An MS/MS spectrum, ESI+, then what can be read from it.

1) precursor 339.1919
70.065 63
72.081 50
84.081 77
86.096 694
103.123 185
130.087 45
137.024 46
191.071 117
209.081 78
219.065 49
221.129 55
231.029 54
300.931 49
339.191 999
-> C17H27N2O5+; most likely C17H26N2O5 as [M+H]+. No structure assigned. Estimated probability 0.79. tR 135 s.
Peak assignments: 70.065 = C4H8N+; 72.081 = C4H10N+; 84.081 = C5H10N+; 86.096 = C5H12N+; 103.123 = C5H15N2+; 130.087 = C6H12NO2+; 137.024 = C7H5O3+; 191.071 = C11H11O3+; 209.081 = C11H13O4+; 221.129 = C12H17N2O2+; 339.191 = precursor

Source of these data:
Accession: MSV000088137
